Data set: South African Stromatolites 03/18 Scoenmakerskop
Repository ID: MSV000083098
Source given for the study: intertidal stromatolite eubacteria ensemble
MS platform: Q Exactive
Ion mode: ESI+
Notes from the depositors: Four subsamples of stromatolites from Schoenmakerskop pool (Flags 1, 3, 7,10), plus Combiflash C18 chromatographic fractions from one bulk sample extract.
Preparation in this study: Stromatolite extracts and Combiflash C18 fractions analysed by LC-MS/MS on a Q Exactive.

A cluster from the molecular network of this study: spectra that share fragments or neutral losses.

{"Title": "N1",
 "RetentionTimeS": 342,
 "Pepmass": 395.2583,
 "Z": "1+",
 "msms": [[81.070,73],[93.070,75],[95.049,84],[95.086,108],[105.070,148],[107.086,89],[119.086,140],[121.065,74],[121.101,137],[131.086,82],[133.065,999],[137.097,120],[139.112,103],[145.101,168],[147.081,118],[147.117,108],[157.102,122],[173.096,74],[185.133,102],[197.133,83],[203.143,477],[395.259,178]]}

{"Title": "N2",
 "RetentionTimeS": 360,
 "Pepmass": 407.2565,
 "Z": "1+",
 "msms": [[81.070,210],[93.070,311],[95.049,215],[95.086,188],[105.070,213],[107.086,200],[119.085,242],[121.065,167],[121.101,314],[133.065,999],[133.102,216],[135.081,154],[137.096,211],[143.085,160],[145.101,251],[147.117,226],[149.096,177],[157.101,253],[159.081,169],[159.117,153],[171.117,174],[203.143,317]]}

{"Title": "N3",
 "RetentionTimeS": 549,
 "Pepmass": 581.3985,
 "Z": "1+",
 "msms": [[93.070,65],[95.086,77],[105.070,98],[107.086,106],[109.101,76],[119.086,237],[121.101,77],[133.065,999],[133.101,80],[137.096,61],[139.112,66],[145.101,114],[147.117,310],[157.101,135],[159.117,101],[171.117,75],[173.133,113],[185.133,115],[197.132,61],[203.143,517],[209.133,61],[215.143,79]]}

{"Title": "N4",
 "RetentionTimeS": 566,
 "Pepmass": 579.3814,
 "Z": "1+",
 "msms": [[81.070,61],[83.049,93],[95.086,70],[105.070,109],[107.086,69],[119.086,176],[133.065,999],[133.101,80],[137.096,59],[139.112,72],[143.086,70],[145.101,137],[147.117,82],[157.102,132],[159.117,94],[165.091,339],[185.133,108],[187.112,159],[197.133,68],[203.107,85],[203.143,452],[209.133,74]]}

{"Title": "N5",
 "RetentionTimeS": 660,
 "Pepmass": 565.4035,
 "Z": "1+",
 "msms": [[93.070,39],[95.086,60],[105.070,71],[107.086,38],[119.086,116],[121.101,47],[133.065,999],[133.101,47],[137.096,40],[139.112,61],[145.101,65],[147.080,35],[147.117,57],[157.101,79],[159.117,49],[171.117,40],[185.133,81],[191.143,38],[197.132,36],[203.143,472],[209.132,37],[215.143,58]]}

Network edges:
N3 - N5: 15.995 (+O)
N4 - N5: 13.978 (+O -H2)
N3 - N1: 186.140 (+C14H18)
N3 - N2: 174.142 (+C13H18)

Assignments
N5: [M+H]+, C40H52O2, CC(C=CC=C(C)C=CC1=C(C)C(=O)CCC1(C)C)=CC=CC=C(C)C=CC=C(C)C=CC1=C(C)C(=O)CCC1(C)C, Canthaxanthin (Euglenanone) [level 2]. Belongs to Lipids and lipid-like molecules / Prenol lipids.
N3: Fragment formulas: 203.143 C14H19O+, 133.065 C9H9O+. Composition C40H53O3+; not identified further. Class: Prenol lipids. Confidence 0.96.
N4: Peaks explained: 203.143 C14H19O+, 187.112 C13H15O+, 157.102 C12H13+, 145.101 C11H13+, 133.065 C9H9O+, 119.086 C9H11+. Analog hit: Canthaxanthin (Euglenanone) | CC(C=CC=C(C)C=CC1=C(C)C(=O)CCC1(C)C)=CC=CC=C(C)C=CC=C(C)C=CC1=C(C)C(=O)CCC1(C)C | [M+H]+ | delta +13.9793 | +O -H2. Likely C40H50O3, observed as [M+H]+. Reads as CH2 oxidized to a carbonyl. The scaffold is a hypothesis.
N1: Ion formula probably C26H35O3+. Class: Prenol lipids.
N2: Fragment formulas: 203.143 C14H19O+, 133.065 C9H9O+, 121.101 C9H13+, 93.070 C7H9+. Likely formula C27H34O3 ([M+H]+, ion C27H35O3+). Class: Prenol lipids. Confidence 0.94.
